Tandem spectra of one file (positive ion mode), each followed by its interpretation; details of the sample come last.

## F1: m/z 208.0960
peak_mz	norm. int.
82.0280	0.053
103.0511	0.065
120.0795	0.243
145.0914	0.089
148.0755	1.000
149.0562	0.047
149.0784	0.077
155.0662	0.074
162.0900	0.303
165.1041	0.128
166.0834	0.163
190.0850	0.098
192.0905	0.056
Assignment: Ion formula C11H14NO3+; adduct and structure open. RT 2.5 min.
Peak assignments: 82.0280 C4H4NO+; 120.0795 C8H10N+; 148.0755 C9H10NO+; 162.0900 C10H12NO+; 190.0850 C11H12NO2+

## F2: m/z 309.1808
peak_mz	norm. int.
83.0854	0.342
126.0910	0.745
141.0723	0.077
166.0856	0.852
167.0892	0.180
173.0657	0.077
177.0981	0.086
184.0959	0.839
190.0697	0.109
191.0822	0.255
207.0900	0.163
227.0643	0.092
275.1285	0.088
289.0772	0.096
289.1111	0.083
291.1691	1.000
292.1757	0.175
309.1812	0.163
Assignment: Ion formula C16H25N2O4+; adduct and structure open. RT 2.7 min.
Peak assignments: 83.0854 C6H11+; 126.0910 C7H12NO+; 166.0856 C9H12NO2+; 184.0959 C9H14NO3+; 207.0900 C14H11N2+; 291.1691 C16H23N2O3+; 292.1757 C16H24N2O3+•; 309.1812 C16H25N2O4+ precursor

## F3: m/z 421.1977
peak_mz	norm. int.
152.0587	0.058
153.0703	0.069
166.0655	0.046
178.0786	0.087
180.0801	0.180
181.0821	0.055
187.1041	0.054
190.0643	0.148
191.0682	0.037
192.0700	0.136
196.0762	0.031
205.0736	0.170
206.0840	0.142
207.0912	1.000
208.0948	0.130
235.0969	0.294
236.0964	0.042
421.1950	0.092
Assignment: C22H25N6O3+; most likely C22H24N6O3 as [M+H]+. No structure assigned. RT 2.8 min.
Peak assignments: 153.0703 C12H9+; 166.0655 C12H8N+; 180.0801 C13H10N+; 190.0643 C14H8N+; 205.0736 C11H11NO3+•; 206.0840 C14H10N2+•; 207.0912 C14H11N2+; 235.0969 C14H11N4+; 421.1950 C22H25N6O3+ precursor

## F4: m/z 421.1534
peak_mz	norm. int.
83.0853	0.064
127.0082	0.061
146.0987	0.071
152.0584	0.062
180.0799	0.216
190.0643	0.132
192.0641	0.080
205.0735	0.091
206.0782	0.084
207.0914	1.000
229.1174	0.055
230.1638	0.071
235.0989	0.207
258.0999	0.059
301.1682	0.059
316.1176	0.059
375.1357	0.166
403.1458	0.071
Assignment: Losartan Carboxaldehyde, CCCCc1nc(Cl)c(C=O)n1Cc1ccc(-c2ccccc2-c2nn[nH]n2)cc1; C22H21ClN6O, [M+H]+. No standard was run. RT 3.0 min.
Peak assignments: 83.0853 C6H11+; 152.0584 C4H11ClN3O+; 180.0799 C13H10N+; 190.0643 C14H8N+; 192.0641 C5H11ClN5O+; 207.0914 C14H11N2+; 229.1174 C11H13N6+; 235.0989 C13H16ClN2+; 316.1176 C18H14N5O+
Ranked candidates for C22H21ClN6O [M+H]+: Losartan Carboxaldehyde, CCCCc1nc(Cl)c(C=O)n1Cc1ccc(-c2ccccc2-c2nn[nH]n2)cc1 0.94; other 0.06

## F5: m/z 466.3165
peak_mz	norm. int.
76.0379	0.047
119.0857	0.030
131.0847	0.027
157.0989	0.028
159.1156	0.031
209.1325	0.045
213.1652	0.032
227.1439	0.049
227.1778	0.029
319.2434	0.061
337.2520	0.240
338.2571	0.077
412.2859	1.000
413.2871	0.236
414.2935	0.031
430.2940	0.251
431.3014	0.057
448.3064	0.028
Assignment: Putatively glycocholic acid (C26H43NO6, [M+H]+): CC(CCC(=O)NCC(=O)O)C1CCC2C3C(O)CC4CC(O)CCC4(C)C3CC(O)C12C. RT 3.2 min.
Peak assignments: 159.1156 C12H15+; 209.1325 C16H17+; 227.1778 C17H23+; 337.2520 C24H33O+; 430.2940 C26H40NO4+; 448.3064 C26H42NO5+

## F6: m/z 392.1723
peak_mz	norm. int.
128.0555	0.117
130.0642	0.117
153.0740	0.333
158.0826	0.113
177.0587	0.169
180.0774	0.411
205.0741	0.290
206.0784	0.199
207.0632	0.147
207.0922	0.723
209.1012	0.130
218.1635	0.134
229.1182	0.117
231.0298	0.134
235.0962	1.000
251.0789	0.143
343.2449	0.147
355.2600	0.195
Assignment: Unassigned. RT 3.2 min.

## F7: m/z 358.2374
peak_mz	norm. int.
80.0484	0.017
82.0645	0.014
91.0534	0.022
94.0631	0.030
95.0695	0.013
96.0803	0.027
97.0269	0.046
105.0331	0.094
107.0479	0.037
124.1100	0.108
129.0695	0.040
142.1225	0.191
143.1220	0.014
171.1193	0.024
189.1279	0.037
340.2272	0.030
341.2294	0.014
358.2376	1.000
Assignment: [M+H]+ of oxybutynin (C22H31NO3); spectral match. CCN(CC)CC#CCOC(=O)C(O)(c1ccccc1)C1CCCCC1. RT 3.2 min.
Peak assignments: 91.0534 C7H7+; 96.0803 C6H10N+; 105.0331 C7H5O+; 107.0479 C7H7O+; 129.0695 C10H9+; 142.1225 C8H16NO+ (*OCC#CCN(CC)CC); 189.1279 C13H17O+ (*C(O)(c1ccccc1)C1CCCCC1); 340.2272 C22H30NO2+; 358.2376 C22H32NO3+ precursor

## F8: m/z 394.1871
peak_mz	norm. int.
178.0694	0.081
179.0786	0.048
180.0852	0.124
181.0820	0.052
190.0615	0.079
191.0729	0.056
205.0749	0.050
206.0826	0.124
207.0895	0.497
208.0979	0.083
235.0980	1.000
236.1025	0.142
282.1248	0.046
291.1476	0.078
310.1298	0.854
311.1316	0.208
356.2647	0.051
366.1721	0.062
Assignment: C21H24N5O3+; most likely C21H23N5O3 as [M+H]+. No structure assigned. RT 3.4 min.
Peak assignments: 205.0749 C14H9N2+; 206.0826 C14H10N2+•; 207.0895 C11H13NO3+•; 291.1476 C19H19N2O+; 310.1298 C16H16N5O2+
Ranked candidates for C21H23N5O3 [M+H]+: CCCCC(=O)N(CC(=O)O)Cc1ccc(-c2ccccc2-c2nn[nH]n2)cc1 0.49; CCCCC(=O)OCC(=O)NCc1ccc(-c2ccccc2-c2nn[nH]n2)cc1 0.04; other 0.47

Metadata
Source: Homo sapiens
MS platform: maXis
Study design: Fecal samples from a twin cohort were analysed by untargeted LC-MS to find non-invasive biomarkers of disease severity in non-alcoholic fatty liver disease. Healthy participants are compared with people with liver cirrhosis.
Material: feces
Clinical group: liver cirrhosis
Method: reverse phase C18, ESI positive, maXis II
Extract: methanol-water (1:1)
Project: twin study
